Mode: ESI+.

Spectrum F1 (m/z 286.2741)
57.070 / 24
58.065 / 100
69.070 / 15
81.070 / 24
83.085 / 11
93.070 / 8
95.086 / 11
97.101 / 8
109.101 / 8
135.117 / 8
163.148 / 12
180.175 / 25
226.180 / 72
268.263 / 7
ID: Ion formula C17H36NO2+; adduct and structure open. Class: Fatty Acyls.
Annotated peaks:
57.070: C4H9+
58.065: C3H8N+
69.070: C5H9+
81.070: C6H9+
83.085: C6H11+
93.070: C7H9+
95.086: C7H11+
97.101: C7H13+
109.101: C8H13+
135.117: C10H15+
268.263: C17H34NO+ (loss of H2O)

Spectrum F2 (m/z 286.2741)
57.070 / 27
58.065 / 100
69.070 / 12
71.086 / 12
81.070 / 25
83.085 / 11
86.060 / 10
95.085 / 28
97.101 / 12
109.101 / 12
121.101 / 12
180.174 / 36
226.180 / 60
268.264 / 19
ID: Ion formula C17H36NO2+; adduct and structure open. Class: Fatty Acyls.
Annotated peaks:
57.070: C4H9+
58.065: C3H8N+
69.070: C5H9+
71.086: C5H11+
81.070: C6H9+
83.085: C6H11+
86.060: C4H8NO+
95.085: C7H11+
97.101: C7H13+
109.101: C8H13+
121.101: C9H13+
268.264: C17H34NO+ (loss of H2O)

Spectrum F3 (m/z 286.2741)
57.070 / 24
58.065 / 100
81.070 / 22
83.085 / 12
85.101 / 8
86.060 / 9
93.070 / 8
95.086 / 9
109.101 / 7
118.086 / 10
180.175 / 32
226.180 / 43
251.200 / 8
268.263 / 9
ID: Ion formula C17H36NO2+; adduct and structure open. Class: Fatty Acyls.
Annotated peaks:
57.070: C4H9+
58.065: C3H8N+
81.070: C6H9+
83.085: C6H11+
85.101: C6H13+
86.060: C4H8NO+
93.070: C7H9+
95.086: C7H11+
109.101: C8H13+
118.086: C5H12NO2+
268.263: C17H34NO+ (loss of H2O)

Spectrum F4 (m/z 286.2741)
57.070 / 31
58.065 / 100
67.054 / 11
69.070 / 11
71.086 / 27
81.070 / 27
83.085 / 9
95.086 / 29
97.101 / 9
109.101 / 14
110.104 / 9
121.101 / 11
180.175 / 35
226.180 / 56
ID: Ion formula C17H36NO2+; adduct and structure open. Class: Fatty Acyls.
Annotated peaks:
57.070: C4H9+
58.065: C3H8N+
67.054: C5H7+
69.070: C5H9+
71.086: C5H11+
81.070: C6H9+
83.085: C6H11+
95.086: C7H11+
97.101: C7H13+
109.101: C8H13+
121.101: C9H13+

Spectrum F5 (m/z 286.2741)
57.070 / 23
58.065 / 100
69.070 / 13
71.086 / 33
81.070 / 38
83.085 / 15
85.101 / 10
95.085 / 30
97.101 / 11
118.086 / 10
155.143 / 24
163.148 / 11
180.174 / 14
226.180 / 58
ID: Ion formula C17H36NO2+; adduct and structure open. Class: Fatty Acyls.
Annotated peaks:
57.070: C4H9+
58.065: C3H8N+
69.070: C5H9+
71.086: C5H11+
81.070: C6H9+
83.085: C6H11+
85.101: C6H13+
95.085: C7H11+
97.101: C7H13+
118.086: C5H12NO2+
155.143: C10H19O+

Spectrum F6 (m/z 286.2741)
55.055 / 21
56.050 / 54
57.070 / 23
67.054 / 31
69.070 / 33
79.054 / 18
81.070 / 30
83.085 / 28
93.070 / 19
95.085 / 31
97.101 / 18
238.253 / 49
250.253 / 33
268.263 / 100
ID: Ion C17H36NO2+, likely [M+H]+ of C17H35NO2; structure open. Class: Organooxygen compounds.
Annotated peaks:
55.055: C4H7+
56.050: C3H6N+
57.070: C4H9+
67.054: C5H7+
69.070: C5H9+
79.054: C6H7+
81.070: C6H9+
83.085: C6H11+
93.070: C7H9+
95.085: C7H11+
97.101: C7H13+
238.253: C16H32N+ (loss of CH4O2)
250.253: C17H32N+ (loss of 2 H2O)
268.263: C17H34NO+ (loss of H2O)

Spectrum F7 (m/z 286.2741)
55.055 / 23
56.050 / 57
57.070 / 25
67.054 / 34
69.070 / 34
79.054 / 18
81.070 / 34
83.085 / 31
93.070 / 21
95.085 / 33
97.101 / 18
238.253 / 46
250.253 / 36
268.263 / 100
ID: Ion C17H36NO2+, likely [M+H]+ of C17H35NO2; structure open. Class: Organooxygen compounds.
Annotated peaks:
55.055: C4H7+
56.050: C3H6N+
57.070: C4H9+
67.054: C5H7+
69.070: C5H9+
79.054: C6H7+
81.070: C6H9+
83.085: C6H11+
93.070: C7H9+
95.085: C7H11+
97.101: C7H13+
238.253: C16H32N+ (loss of CH4O2)
250.253: C17H32N+ (loss of 2 H2O)
268.263: C17H34NO+ (loss of H2O)

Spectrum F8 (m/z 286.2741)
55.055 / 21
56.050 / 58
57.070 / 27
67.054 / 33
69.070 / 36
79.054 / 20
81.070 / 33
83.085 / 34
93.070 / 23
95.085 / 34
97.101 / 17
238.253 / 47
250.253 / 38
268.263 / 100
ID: Ion C17H36NO2+, likely [M+H]+ of C17H35NO2; structure open. Class: Organooxygen compounds.
Annotated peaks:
55.055: C4H7+
56.050: C3H6N+
57.070: C4H9+
67.054: C5H7+
69.070: C5H9+
79.054: C6H7+
81.070: C6H9+
83.085: C6H11+
93.070: C7H9+
95.085: C7H11+
97.101: C7H13+
238.253: C16H32N+ (loss of CH4O2)
250.253: C17H32N+ (loss of 2 H2O)
268.263: C17H34NO+ (loss of H2O)

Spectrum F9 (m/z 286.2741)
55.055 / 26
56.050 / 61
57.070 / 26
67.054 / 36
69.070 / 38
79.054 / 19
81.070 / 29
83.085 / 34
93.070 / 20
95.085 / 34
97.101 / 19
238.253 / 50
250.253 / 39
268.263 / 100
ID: Ion C17H36NO2+, likely [M+H]+ of C17H35NO2; structure open.
Annotated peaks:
55.055: C4H7+
56.050: C3H6N+
57.070: C4H9+
67.054: C5H7+
69.070: C5H9+
79.054: C6H7+
81.070: C6H9+
83.085: C6H11+
93.070: C7H9+
95.085: C7H11+
97.101: C7H13+
238.253: C16H32N+ (loss of CH4O2)
250.253: C17H32N+ (loss of 2 H2O)
268.263: C17H34NO+ (loss of H2O)

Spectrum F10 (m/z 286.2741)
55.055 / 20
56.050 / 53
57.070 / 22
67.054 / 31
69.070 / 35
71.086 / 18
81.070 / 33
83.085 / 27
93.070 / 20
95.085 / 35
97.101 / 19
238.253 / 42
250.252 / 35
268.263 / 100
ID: Ion C17H36NO2+, likely [M+H]+ of C17H35NO2; structure open. Class: Organooxygen compounds.
Annotated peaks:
55.055: C4H7+
56.050: C3H6N+
57.070: C4H9+
67.054: C5H7+
69.070: C5H9+
71.086: C5H11+
81.070: C6H9+
83.085: C6H11+
93.070: C7H9+
95.085: C7H11+
97.101: C7H13+
238.253: C16H32N+ (loss of CH4O2)
250.252: C17H32N+ (loss of 2 H2O)
268.263: C17H34NO+ (loss of H2O)

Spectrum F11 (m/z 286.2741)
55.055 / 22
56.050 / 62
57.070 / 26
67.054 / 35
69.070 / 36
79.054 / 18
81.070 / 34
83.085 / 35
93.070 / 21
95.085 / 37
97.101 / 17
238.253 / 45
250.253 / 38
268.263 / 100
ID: Ion C17H36NO2+, likely [M+H]+ of C17H35NO2; structure open.
Annotated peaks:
55.055: C4H7+
56.050: C3H6N+
57.070: C4H9+
67.054: C5H7+
69.070: C5H9+
79.054: C6H7+
81.070: C6H9+
83.085: C6H11+
93.070: C7H9+
95.085: C7H11+
97.101: C7H13+
238.253: C16H32N+ (loss of CH4O2)
250.253: C17H32N+ (loss of 2 H2O)
268.263: C17H34NO+ (loss of H2O)

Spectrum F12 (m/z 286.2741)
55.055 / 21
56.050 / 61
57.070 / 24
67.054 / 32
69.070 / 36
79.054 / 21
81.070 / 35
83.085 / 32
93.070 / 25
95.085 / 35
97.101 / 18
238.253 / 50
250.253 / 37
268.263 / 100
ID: Ion C17H36NO2+, likely [M+H]+ of C17H35NO2; structure open.
Annotated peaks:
55.055: C4H7+
56.050: C3H6N+
57.070: C4H9+
67.054: C5H7+
69.070: C5H9+
79.054: C6H7+
81.070: C6H9+
83.085: C6H11+
93.070: C7H9+
95.085: C7H11+
97.101: C7H13+
238.253: C16H32N+ (loss of CH4O2)
250.253: C17H32N+ (loss of 2 H2O)
268.263: C17H34NO+ (loss of H2O)

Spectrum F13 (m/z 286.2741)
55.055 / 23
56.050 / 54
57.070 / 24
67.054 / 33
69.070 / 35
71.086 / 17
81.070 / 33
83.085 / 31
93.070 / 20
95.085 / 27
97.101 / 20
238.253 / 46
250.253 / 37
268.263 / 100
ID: Ion C17H36NO2+, likely [M+H]+ of C17H35NO2; structure open.
Annotated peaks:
55.055: C4H7+
56.050: C3H6N+
57.070: C4H9+
67.054: C5H7+
69.070: C5H9+
71.086: C5H11+
81.070: C6H9+
83.085: C6H11+
93.070: C7H9+
95.085: C7H11+
97.101: C7H13+
238.253: C16H32N+ (loss of CH4O2)
250.253: C17H32N+ (loss of 2 H2O)
268.263: C17H34NO+ (loss of H2O)

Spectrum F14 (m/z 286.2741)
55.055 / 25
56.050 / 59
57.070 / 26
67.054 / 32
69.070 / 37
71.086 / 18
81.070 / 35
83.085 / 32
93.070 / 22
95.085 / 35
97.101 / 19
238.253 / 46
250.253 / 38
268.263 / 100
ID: Ion C17H36NO2+, likely [M+H]+ of C17H35NO2; structure open.
Annotated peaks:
55.055: C4H7+
56.050: C3H6N+
57.070: C4H9+
67.054: C5H7+
69.070: C5H9+
71.086: C5H11+
81.070: C6H9+
83.085: C6H11+
93.070: C7H9+
95.085: C7H11+
97.101: C7H13+
238.253: C16H32N+ (loss of CH4O2)
250.253: C17H32N+ (loss of 2 H2O)
268.263: C17H34NO+ (loss of H2O)

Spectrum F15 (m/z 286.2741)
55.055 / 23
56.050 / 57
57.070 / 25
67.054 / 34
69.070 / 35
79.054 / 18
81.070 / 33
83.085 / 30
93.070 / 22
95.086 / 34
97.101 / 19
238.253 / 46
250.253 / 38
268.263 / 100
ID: Ion C17H36NO2+, likely [M+H]+ of C17H35NO2; structure open. Class: Organooxygen compounds.
Annotated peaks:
55.055: C4H7+
56.050: C3H6N+
57.070: C4H9+
67.054: C5H7+
69.070: C5H9+
79.054: C6H7+
81.070: C6H9+
83.085: C6H11+
93.070: C7H9+
95.086: C7H11+
97.101: C7H13+
238.253: C16H32N+ (loss of CH4O2)
250.253: C17H32N+ (loss of 2 H2O)
268.263: C17H34NO+ (loss of H2O)

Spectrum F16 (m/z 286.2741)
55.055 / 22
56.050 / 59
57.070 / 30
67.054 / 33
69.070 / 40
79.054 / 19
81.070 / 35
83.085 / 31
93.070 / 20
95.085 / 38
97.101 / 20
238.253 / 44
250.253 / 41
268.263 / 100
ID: Ion C17H36NO2+, likely [M+H]+ of C17H35NO2; structure open.
Annotated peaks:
55.055: C4H7+
56.050: C3H6N+
57.070: C4H9+
67.054: C5H7+
69.070: C5H9+
79.054: C6H7+
81.070: C6H9+
83.085: C6H11+
93.070: C7H9+
95.085: C7H11+
97.101: C7H13+
238.253: C16H32N+ (loss of CH4O2)
250.253: C17H32N+ (loss of 2 H2O)
268.263: C17H34NO+ (loss of H2O)

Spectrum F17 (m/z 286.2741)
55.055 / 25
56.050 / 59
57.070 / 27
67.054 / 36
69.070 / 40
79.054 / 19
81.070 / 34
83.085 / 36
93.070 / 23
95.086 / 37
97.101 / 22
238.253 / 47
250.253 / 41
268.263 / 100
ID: Ion C17H36NO2+, likely [M+H]+ of C17H35NO2; structure open.
Annotated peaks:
55.055: C4H7+
56.050: C3H6N+
57.070: C4H9+
67.054: C5H7+
69.070: C5H9+
79.054: C6H7+
81.070: C6H9+
83.085: C6H11+
93.070: C7H9+
95.086: C7H11+
97.101: C7H13+
238.253: C16H32N+ (loss of CH4O2)
250.253: C17H32N+ (loss of 2 H2O)
268.263: C17H34NO+ (loss of H2O)

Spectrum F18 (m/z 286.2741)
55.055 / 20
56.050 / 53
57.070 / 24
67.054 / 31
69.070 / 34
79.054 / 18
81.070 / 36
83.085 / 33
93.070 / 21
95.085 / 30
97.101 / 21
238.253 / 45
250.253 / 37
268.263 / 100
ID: Ion C17H36NO2+, likely [M+H]+ of C17H35NO2; structure open.
Annotated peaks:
55.055: C4H7+
56.050: C3H6N+
57.070: C4H9+
67.054: C5H7+
69.070: C5H9+
79.054: C6H7+
81.070: C6H9+
83.085: C6H11+
93.070: C7H9+
95.085: C7H11+
97.101: C7H13+
238.253: C16H32N+ (loss of CH4O2)
250.253: C17H32N+ (loss of 2 H2O)
268.263: C17H34NO+ (loss of H2O)

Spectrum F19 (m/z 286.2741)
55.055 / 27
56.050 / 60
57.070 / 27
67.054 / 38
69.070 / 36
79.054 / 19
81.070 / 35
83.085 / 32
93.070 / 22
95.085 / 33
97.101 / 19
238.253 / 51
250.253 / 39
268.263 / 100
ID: Ion C17H36NO2+, likely [M+H]+ of C17H35NO2; structure open.
Annotated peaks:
55.055: C4H7+
56.050: C3H6N+
57.070: C4H9+
67.054: C5H7+
69.070: C5H9+
79.054: C6H7+
81.070: C6H9+
83.085: C6H11+
93.070: C7H9+
95.085: C7H11+
97.101: C7H13+
238.253: C16H32N+ (loss of CH4O2)
250.253: C17H32N+ (loss of 2 H2O)
268.263: C17H34NO+ (loss of H2O)

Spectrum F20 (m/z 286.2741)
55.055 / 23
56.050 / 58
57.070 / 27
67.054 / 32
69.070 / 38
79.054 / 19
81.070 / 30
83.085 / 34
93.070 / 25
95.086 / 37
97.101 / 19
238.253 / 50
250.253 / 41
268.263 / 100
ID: Ion C17H36NO2+, likely [M+H]+ of C17H35NO2; structure open. Class: Organooxygen compounds.
Annotated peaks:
55.055: C4H7+
56.050: C3H6N+
57.070: C4H9+
67.054: C5H7+
69.070: C5H9+
79.054: C6H7+
81.070: C6H9+
83.085: C6H11+
93.070: C7H9+
95.086: C7H11+
97.101: C7H13+
238.253: C16H32N+ (loss of CH4O2)
250.253: C17H32N+ (loss of 2 H2O)
268.263: C17H34NO+ (loss of H2O)

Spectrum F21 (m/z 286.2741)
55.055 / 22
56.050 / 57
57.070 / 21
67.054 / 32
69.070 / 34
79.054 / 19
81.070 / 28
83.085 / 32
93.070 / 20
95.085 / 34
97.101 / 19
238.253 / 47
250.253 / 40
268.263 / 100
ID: Ion C17H36NO2+, likely [M+H]+ of C17H35NO2; structure open. Class: Organooxygen compounds.
Annotated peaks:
55.055: C4H7+
56.050: C3H6N+
57.070: C4H9+
67.054: C5H7+
69.070: C5H9+
79.054: C6H7+
81.070: C6H9+
83.085: C6H11+
93.070: C7H9+
95.085: C7H11+
97.101: C7H13+
238.253: C16H32N+ (loss of CH4O2)
250.253: C17H32N+ (loss of 2 H2O)
268.263: C17H34NO+ (loss of H2O)

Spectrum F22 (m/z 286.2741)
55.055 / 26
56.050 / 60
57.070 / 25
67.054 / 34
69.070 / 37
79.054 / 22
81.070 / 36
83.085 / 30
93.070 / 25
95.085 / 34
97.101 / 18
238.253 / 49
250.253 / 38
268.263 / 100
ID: Ion C17H36NO2+, likely [M+H]+ of C17H35NO2; structure open.
Annotated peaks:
55.055: C4H7+
56.050: C3H6N+
57.070: C4H9+
67.054: C5H7+
69.070: C5H9+
79.054: C6H7+
81.070: C6H9+
83.085: C6H11+
93.070: C7H9+
95.085: C7H11+
97.101: C7H13+
238.253: C16H32N+ (loss of CH4O2)
250.253: C17H32N+ (loss of 2 H2O)
268.263: C17H34NO+ (loss of H2O)

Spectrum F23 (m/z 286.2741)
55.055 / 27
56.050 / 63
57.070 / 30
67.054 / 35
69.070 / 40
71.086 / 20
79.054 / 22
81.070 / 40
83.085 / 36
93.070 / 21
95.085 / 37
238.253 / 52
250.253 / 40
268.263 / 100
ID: Ion C17H36NO2+, likely [M+H]+ of C17H35NO2; structure open.
Annotated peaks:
55.055: C4H7+
56.050: C3H6N+
57.070: C4H9+
67.054: C5H7+
69.070: C5H9+
71.086: C5H11+
79.054: C6H7+
81.070: C6H9+
83.085: C6H11+
93.070: C7H9+
95.085: C7H11+
238.253: C16H32N+ (loss of CH4O2)
250.253: C17H32N+ (loss of 2 H2O)
268.263: C17H34NO+ (loss of H2O)

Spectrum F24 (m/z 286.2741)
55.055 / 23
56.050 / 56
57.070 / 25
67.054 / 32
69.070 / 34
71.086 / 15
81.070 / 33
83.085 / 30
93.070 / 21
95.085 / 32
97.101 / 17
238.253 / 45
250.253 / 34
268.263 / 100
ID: Ion C17H36NO2+, likely [M+H]+ of C17H35NO2; structure open.
Annotated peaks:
55.055: C4H7+
56.050: C3H6N+
57.070: C4H9+
67.054: C5H7+
69.070: C5H9+
71.086: C5H11+
81.070: C6H9+
83.085: C6H11+
93.070: C7H9+
95.085: C7H11+
97.101: C7H13+
238.253: C16H32N+ (loss of CH4O2)
250.253: C17H32N+ (loss of 2 H2O)
268.263: C17H34NO+ (loss of H2O)

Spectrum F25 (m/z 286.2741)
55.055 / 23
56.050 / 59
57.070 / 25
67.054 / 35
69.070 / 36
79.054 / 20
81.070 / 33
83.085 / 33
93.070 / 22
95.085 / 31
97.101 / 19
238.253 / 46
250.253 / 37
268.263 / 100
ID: Ion C17H36NO2+, likely [M+H]+ of C17H35NO2; structure open.
Annotated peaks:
55.055: C4H7+
56.050: C3H6N+
57.070: C4H9+
67.054: C5H7+
69.070: C5H9+
79.054: C6H7+
81.070: C6H9+
83.085: C6H11+
93.070: C7H9+
95.085: C7H11+
97.101: C7H13+
238.253: C16H32N+ (loss of CH4O2)
250.253: C17H32N+ (loss of 2 H2O)
268.263: C17H34NO+ (loss of H2O)

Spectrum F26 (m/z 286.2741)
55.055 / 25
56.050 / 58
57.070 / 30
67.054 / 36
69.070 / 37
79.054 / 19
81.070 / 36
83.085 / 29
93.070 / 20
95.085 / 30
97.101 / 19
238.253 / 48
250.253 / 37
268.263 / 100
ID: Ion C17H36NO2+, likely [M+H]+ of C17H35NO2; structure open. Class: Organooxygen compounds.
Annotated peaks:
55.055: C4H7+
56.050: C3H6N+
57.070: C4H9+
67.054: C5H7+
69.070: C5H9+
79.054: C6H7+
81.070: C6H9+
83.085: C6H11+
93.070: C7H9+
95.085: C7H11+
97.101: C7H13+
238.253: C16H32N+ (loss of CH4O2)
250.253: C17H32N+ (loss of 2 H2O)
268.263: C17H34NO+ (loss of H2O)

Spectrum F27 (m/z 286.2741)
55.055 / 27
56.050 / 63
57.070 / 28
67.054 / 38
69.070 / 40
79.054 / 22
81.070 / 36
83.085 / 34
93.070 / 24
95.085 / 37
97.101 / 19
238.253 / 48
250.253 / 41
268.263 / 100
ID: Ion C17H36NO2+, likely [M+H]+ of C17H35NO2; structure open. Class: Organooxygen compounds.
Annotated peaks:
55.055: C4H7+
56.050: C3H6N+
57.070: C4H9+
67.054: C5H7+
69.070: C5H9+
79.054: C6H7+
81.070: C6H9+
83.085: C6H11+
93.070: C7H9+
95.085: C7H11+
97.101: C7H13+
238.253: C16H32N+ (loss of CH4O2)
250.253: C17H32N+ (loss of 2 H2O)
268.263: C17H34NO+ (loss of H2O)

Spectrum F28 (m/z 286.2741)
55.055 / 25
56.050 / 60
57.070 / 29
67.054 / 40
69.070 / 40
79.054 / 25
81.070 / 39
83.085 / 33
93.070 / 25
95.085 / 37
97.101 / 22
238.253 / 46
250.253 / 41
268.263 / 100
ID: Ion C17H36NO2+, likely [M+H]+ of C17H35NO2; structure open. Class: Organooxygen compounds.
Annotated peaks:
55.055: C4H7+
56.050: C3H6N+
57.070: C4H9+
67.054: C5H7+
69.070: C5H9+
79.054: C6H7+
81.070: C6H9+
83.085: C6H11+
93.070: C7H9+
95.085: C7H11+
97.101: C7H13+
238.253: C16H32N+ (loss of CH4O2)
250.253: C17H32N+ (loss of 2 H2O)
268.263: C17H34NO+ (loss of H2O)

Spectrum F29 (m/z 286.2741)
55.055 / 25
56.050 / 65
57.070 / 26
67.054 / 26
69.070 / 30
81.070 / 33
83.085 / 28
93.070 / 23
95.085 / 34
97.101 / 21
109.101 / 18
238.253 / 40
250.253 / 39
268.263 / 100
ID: Ion C17H36NO2+, likely [M+H]+ of C17H35NO2; structure open. Class: Organooxygen compounds.
Annotated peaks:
55.055: C4H7+
56.050: C3H6N+
57.070: C4H9+
67.054: C5H7+
69.070: C5H9+
81.070: C6H9+
83.085: C6H11+
93.070: C7H9+
95.085: C7H11+
97.101: C7H13+
109.101: C8H13+
238.253: C16H32N+ (loss of CH4O2)
250.253: C17H32N+ (loss of 2 H2O)
268.263: C17H34NO+ (loss of H2O)

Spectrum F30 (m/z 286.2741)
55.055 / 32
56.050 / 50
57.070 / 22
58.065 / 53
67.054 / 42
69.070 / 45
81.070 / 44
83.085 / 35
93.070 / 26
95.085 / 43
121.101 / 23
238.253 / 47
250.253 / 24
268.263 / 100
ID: SPB 17:1;O2, C17H35NO2, [M+H]+ (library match). The places of the oxygens and of any double bond are not determined. Belongs to sphingoid base.
Annotated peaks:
55.055: C4H7+
56.050: C3H6N+
57.070: C4H9+
67.054: C5H7+
69.070: C5H9+
81.070: C6H9+
83.085: C6H11+
93.070: C7H9+
95.085: C7H11+
121.101: C9H13+
238.253: C16H32N+ (loss of CH4O2)
250.253: C17H32N+ (loss of 2 H2O)
268.263: C17H34NO+ (loss of H2O)

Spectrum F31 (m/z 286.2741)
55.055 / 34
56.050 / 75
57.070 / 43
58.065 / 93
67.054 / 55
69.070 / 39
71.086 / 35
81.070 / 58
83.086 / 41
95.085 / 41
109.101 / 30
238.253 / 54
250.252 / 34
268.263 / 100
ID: SPB 17:1;O2, C17H35NO2, [M+H]+ (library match). (sphingoid base).
Annotated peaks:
55.055: C4H7+
56.050: C3H6N+
57.070: C4H9+
67.054: C5H7+
69.070: C5H9+
71.086: C5H11+
81.070: C6H9+
83.086: C6H11+
95.085: C7H11+
109.101: C8H13+
238.253: C16H32N+ (loss of CH4O2)
250.252: C17H32N+ (loss of 2 H2O)
268.263: C17H34NO+ (loss of H2O)

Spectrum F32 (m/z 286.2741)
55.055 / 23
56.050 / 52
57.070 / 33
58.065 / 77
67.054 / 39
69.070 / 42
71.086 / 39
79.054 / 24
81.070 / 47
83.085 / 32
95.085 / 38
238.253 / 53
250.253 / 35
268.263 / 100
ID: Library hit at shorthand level: SPB 17:1;O2 | C17H35NO2 | [M+H]+. The places of the oxygens and of any double bond are not determined. Class: sphingoid base.
Annotated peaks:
55.055: C4H7+
56.050: C3H6N+
57.070: C4H9+
67.054: C5H7+
69.070: C5H9+
71.086: C5H11+
79.054: C6H7+
81.070: C6H9+
83.085: C6H11+
95.085: C7H11+
238.253: C16H32N+ (loss of CH4O2)
250.253: C17H32N+ (loss of 2 H2O)
268.263: C17H34NO+ (loss of H2O)

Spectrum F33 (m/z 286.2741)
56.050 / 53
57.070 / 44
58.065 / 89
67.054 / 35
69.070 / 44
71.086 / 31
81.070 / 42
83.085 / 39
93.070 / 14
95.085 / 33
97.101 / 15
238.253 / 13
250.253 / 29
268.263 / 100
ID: [M+H]+ of C17H35NO2. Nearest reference: SPB 17:1;O2; the fit is partial. Only the carbons, unsaturation and extra oxygens of the chain are known. Class: sphingoid base.
Annotated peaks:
56.050: C3H6N+
57.070: C4H9+
67.054: C5H7+
69.070: C5H9+
71.086: C5H11+
81.070: C6H9+
83.085: C6H11+
93.070: C7H9+
95.085: C7H11+
97.101: C7H13+
238.253: C16H32N+ (loss of CH4O2)
250.253: C17H32N+ (loss of 2 H2O)
268.263: C17H34NO+ (loss of H2O)

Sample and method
MS platform: Q Exactive
Preparation in this study: Q Exactive LC-MS/MS of sphingolipid standards and a Bacteroides extract at stepped collision energies of 10 to 50.
Material: sphingosine d17:1 standard
Method: MS/MS collision energy 20
Run type: standard
Dataset: Analysis of sphingolipids produced by commensal Bacteroides
Tags: sphingolipids, bacteria, Bacteroides, microbiome, ceramides
Accession: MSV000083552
